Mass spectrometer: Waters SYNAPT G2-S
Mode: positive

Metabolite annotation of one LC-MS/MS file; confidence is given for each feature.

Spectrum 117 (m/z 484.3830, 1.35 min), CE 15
(102.0916 : 24), (128.1088 : 6), (133.0862 : 99) [C6H13O3+], (134.0892 : 10), (141.1645 : 10) [C10H21+], (177.1116 : 39) [C8H17O4+], (184.1690 : 15) [C11H22NO+], (185.1722 : 8), (202.1060 : 13), (221.1363 : 8), (229.2180 : 9), (239.1481 : 9) [C10H23O6+], (273.2448 : 9), (283.1729 : 11), (302.1919 : 6), (302.1985 : 8), (327.2010 : 47) [C14H31O8+], (328.2033 : 7), (423.3308 : 12) [C22H47O7+ (C2H7NO lost)], (467.3568 : 100) [C24H51O8+ (NH3 lost)], (468.3580 : 33), (484.3823 : 15) [C24H54NO8+ precursor]
What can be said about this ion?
The ion is C24H54NO8+. Likely class: Organooxygen compounds.

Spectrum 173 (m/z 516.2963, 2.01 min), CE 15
(105.0701 : 18) [C8H9+], (108.0120 : 13) [C2H6NO2S+], (125.0003 : 19), (126.0221 : 95) [C2H8NO3S+], (133.1009 : 14) [C10H13+], (147.1157 : 14), (157.1020 : 13) [C12H13+], (159.1167 : 26) [C12H15+], (161.1327 : 17) [C12H17+], (184.0733 : 100) [C9H12O4+•], (185.1313 : 13), (199.1481 : 15) [C15H19+], (319.2424 : 23) [C24H31+], (337.2521 : 61) [C24H33O+], (338.2560 : 18), (355.2613 : 29), (462.2639 : 34), (463.2683 : 19), (464.2790 : 48), (480.2697 : 20), (480.2787 : 27) [C26H42NO5S+ (2 H2O lost)], (481.2806 : 24)
Which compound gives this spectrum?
Ion C26H46NO7S+; neutral C26H45NO7S, RDBE 5; structure open.

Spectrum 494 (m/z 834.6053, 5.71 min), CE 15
(319.2404 : 4), (337.2521 : 6) [C24H33O+], (355.2625 : 100) [C24H35O2+], (356.2664 : 26), (373.2728 : 45) [C24H37O3+], (374.2761 : 11), (426.3198 : 9), (817.5770 : 6), (818.5811 : 3)
What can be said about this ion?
The ion is C48H84NO10+. Likely class: Steroids and steroid derivatives.

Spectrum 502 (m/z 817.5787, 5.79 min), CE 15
(213.1642 : 3), (319.2415 : 5) [C24H31+], (337.2511 : 6), (355.2623 : 100) [C24H35O2+], (356.2661 : 26), (357.2678 : 4), (373.2731 : 29) [C24H37O3+], (374.2748 : 7)
Annotation?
The ion is C48H81O10+. Likely class: Steroids and steroid derivatives.
Candidates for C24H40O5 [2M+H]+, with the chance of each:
0.30 cholic acid, CC(CCC(=O)O)C1CCC2C3C(O)CC4CC(O)CCC4(C)C3CC(O)C12C
0.70 not listed

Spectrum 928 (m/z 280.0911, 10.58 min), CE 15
(104.1069 : 49) [C5H14NO+ choline], (105.1109 : 4), (221.0179 : 100) [C5H11NaO6P+ (C3H9N lost)], (222.0208 : 4)
What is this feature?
Best structure, with high confidence: Glycero-3-phosphocholine, C[N+](C)(C)CCOP(=O)([O-])OCC(O)CO (C8H20NO6P, [M+Na]+).
Candidates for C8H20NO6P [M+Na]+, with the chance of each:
0.96 Glycero-3-phosphocholine, C[N+](C)(C)CCOP(=O)([O-])OCC(O)CO
0.04 not listed

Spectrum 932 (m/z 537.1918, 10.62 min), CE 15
(104.1072 : 28) [C5H14NO+], (221.0181 : 100), (222.0225 : 6), (280.0914 : 67) [C8H20NNaO6P+], (281.0942 : 6)
Which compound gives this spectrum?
The ion is C16H40N2NaO12P2+. Likely class: Glycerophospholipids.
